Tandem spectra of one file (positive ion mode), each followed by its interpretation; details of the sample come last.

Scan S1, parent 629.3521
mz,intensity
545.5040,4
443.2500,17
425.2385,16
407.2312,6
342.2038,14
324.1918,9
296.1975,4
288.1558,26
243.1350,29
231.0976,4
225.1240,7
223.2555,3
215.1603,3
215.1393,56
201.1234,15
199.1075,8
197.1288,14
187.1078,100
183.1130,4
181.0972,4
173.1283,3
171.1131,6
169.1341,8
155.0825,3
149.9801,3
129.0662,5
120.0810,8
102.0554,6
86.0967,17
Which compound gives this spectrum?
C28H49N6O10+; most likely C28H48N6O10 as [M+H]+. No structure assigned. (p = 0.97). RT = 120 s

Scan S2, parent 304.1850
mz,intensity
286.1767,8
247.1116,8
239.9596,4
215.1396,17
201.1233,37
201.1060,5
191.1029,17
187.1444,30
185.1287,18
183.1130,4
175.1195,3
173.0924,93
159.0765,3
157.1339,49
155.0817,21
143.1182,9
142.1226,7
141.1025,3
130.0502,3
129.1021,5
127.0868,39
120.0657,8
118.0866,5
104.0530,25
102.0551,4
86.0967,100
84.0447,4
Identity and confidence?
C13H26N3O5+; most likely C13H25N3O5 as [M+H]+. No structure assigned. Likely class: Polypeptides. (p = 1.00). RT = 39 s

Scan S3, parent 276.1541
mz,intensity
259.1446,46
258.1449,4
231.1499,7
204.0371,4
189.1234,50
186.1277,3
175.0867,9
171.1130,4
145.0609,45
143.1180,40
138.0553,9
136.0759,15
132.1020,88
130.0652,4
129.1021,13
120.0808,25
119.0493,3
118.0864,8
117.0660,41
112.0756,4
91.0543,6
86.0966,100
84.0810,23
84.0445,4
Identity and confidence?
C11H22N3O5+; most likely C11H21N3O5 as [M+H]+. No structure assigned. Likely class: Carboxylic acids and derivatives. (p = 0.96). RT = 62 s.
Candidates for C11H21N3O5 [M+H]+, with the chance of each: Ser-Gly-Leu, CC(C)CC(NC(=O)CNC(=O)C(N)CO)C(=O)O, p=0.28; Ser-Gly-Ile, CCC(C)C(NC(=O)CNC(=O)C(N)CO)C(=O)O, p=0.09; other, p=0.63

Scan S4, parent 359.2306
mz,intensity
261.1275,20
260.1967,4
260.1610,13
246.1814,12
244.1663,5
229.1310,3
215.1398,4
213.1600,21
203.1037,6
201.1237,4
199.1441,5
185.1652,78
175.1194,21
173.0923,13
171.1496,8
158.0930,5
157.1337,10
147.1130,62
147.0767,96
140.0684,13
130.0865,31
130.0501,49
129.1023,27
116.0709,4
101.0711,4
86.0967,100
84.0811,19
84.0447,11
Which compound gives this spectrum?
C16H31N4O5+; most likely C16H30N4O5 as [M+H]+. No structure assigned. Likely class: Polypeptides. (p = 0.99). RT = 36 s

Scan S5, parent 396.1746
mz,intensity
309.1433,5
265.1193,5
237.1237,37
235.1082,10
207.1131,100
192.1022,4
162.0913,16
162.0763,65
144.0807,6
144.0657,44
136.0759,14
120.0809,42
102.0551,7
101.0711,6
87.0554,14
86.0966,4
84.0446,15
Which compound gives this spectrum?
C18H26N3O7+; most likely C18H25N3O7 as [M+H]+. No structure assigned. Likely class: Polypeptides. (p = 0.96). RT = 128 s.
Candidates for C18H25N3O7 [M+H]+, with the chance of each: COC(=O)C(CCC(=O)O)NC(=O)C(Cc1ccccc1)NC(=O)C(N)CO (in silico), p=0.11; other, p=0.89

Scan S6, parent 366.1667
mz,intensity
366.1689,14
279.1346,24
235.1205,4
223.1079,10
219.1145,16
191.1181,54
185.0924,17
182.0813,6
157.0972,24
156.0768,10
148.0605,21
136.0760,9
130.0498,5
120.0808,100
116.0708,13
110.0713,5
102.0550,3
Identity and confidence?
C17H24N3O6+; most likely C17H23N3O6 as [M+H]+. No structure assigned. (p = 0.99). RT = 68 s

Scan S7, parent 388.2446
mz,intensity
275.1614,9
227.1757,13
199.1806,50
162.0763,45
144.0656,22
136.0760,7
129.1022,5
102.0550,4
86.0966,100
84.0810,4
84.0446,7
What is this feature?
C18H34N3O6+; most likely C18H33N3O6 as [M+H]+. No structure assigned. (p = 1.00). RT = 141 s

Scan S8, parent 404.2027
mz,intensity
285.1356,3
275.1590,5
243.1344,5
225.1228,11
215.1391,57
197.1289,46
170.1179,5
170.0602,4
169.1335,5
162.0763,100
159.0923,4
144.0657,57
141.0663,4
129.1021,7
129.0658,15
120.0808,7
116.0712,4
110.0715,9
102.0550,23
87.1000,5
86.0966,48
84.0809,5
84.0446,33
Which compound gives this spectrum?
C17H30N3O8+; most likely C17H29N3O8 as [M+H]+. No structure assigned. (p = 0.99). RT = 113 s

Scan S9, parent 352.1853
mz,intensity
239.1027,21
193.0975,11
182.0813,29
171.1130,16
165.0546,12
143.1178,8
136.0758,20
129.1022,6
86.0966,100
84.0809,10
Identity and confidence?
C17H26N3O5+; most likely C17H25N3O5 as [M+H]+. No structure assigned. Likely class: Polypeptides. (p = 0.95). RT = 112 s.
Candidates for C17H25N3O5 [M+H]+, with the chance of each: Leu-Gly-Tyr, CC(C)CC(N)C(=O)NCC(=O)NC(Cc1ccc(O)cc1)C(=O)O, p=0.51; Ile-Gly-Tyr, CCC(C)C(N)C(=O)NCC(=O)NC(Cc1ccc(O)cc1)C(=O)O, p=0.07; Gly-Leu-Tyr, CC(C)CC(NC(=O)CN)C(=O)NC(Cc1ccc(O)cc1)C(=O)O, p=0.04; other, p=0.38

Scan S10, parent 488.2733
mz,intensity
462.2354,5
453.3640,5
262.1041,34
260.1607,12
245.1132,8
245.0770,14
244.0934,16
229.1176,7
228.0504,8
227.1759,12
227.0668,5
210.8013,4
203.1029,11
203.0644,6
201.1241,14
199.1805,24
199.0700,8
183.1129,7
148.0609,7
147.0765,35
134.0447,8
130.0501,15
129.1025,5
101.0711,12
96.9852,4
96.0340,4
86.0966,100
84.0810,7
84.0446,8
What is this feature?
C21H38N5O8+; most likely C21H37N5O8 as [M+H]+. No structure assigned. (p = 0.95). RT = 85 s

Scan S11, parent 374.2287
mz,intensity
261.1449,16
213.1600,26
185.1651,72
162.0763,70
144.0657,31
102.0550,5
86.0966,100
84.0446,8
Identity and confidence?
C17H32N3O6+; most likely C17H31N3O6 as [M+H]+. No structure assigned. (p = 1.00). RT = 115 s

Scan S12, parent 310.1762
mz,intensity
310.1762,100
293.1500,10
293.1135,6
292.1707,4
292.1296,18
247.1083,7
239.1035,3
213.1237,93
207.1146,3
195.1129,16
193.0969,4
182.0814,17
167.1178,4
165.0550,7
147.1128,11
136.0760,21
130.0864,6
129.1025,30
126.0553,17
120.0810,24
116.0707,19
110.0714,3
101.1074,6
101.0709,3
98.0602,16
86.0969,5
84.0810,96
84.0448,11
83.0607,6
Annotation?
C15H24N3O4+; most likely C15H23N3O4 as [M+H]+. No structure assigned. (p = 0.99). RT = 42 s.
Candidates for C15H23N3O4 [M+H]+, with the chance of each: Pro-Pro-Pro, O=C(O)C1CCCN1C(=O)C1CCCN1C(=O)C1CCCN1, p=0.48; H-Lys-Tyr-OH, NCCCCC(N)C(=O)NC(Cc1ccc(O)cc1)C(=O)O, p=0.03; other, p=0.49

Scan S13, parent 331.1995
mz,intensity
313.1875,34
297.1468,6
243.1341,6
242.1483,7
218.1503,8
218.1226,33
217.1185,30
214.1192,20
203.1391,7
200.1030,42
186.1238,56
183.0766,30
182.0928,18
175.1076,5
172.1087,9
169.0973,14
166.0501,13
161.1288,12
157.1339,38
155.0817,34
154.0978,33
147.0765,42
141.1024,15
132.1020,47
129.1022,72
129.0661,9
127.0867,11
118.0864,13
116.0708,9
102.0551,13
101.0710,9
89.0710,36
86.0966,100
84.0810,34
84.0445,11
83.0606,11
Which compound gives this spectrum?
C14H27N4O5+; most likely C14H26N4O5 as [M+H]+. No structure assigned. (p = 0.96). RT = 68 s

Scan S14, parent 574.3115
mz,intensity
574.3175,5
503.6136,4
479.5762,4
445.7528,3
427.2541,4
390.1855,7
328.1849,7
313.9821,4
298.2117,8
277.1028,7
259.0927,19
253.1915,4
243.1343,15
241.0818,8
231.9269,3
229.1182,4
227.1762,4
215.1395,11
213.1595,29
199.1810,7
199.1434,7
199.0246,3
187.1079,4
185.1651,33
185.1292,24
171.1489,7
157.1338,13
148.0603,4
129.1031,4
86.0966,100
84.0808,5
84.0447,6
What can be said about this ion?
C25H44N5O10+; most likely C25H43N5O10 as [M+H]+. No structure assigned. (p = 0.97). RT = 126 s

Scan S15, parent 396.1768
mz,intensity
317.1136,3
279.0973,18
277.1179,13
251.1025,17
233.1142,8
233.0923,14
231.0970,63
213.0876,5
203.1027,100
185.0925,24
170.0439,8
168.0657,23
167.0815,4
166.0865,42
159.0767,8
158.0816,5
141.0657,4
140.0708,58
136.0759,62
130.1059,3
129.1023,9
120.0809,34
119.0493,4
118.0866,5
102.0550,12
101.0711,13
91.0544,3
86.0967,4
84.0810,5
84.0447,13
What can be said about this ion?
C18H26N3O7+; most likely C18H25N3O7 as [M+H]+. No structure assigned. (p = 1.00). RT = 108 s

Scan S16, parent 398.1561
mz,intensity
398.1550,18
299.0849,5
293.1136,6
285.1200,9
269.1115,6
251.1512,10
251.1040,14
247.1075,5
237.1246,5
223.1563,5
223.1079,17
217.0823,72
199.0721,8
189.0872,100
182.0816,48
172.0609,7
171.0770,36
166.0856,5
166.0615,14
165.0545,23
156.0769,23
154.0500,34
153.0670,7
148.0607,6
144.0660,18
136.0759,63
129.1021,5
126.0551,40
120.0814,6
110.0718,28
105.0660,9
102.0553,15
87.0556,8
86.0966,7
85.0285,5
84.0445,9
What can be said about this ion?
C17H24N3O8+; most likely C17H23N3O8 as [M+H]+. No structure assigned. (p = 0.99). RT = 38 s.
Candidates for C17H23N3O8 [M+H]+, with the chance of each: Ser-Glu-Tyr, NC(CO)C(=O)NC(CCC(=O)O)C(=O)NC(Cc1ccc(O)cc1)C(=O)O, p=0.49; other, p=0.51

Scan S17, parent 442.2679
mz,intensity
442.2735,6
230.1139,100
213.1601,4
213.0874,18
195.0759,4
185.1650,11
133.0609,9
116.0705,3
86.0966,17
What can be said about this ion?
C20H36N5O6+; most likely C20H35N5O6 as [M+H]+. No structure assigned. (p = 0.96). RT = 87 s.
Candidates for C20H35N5O6 [M+H]+, with the chance of each: CCC(C)C(N)C(=O)NC(C(=O)N1CCCC1C(=O)NC(CC(N)=O)C(=O)O)C(C)C (in silico), p=0.10; CC(C)CC(N)C(=O)NC(C(=O)N1CCCC1C(=O)NC(CC(N)=O)C(=O)O)C(C)C (in silico), p=0.07; other, p=0.83

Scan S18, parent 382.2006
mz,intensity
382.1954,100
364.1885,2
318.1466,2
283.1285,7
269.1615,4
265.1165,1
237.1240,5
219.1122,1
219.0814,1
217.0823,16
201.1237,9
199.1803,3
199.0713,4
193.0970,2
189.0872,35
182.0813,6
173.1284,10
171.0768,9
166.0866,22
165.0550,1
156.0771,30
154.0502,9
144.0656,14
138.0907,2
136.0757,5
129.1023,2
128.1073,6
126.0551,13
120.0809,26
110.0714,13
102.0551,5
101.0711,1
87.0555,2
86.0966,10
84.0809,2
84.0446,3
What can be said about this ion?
C18H28N3O6+; most likely C18H27N3O6 as [M+H]+. No structure assigned. (p = 0.96). RT = 98 s

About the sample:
Source: Bacillus subtilis
MS platform: Q Exactive
Data set: Bacillus-Fungus interaction IV
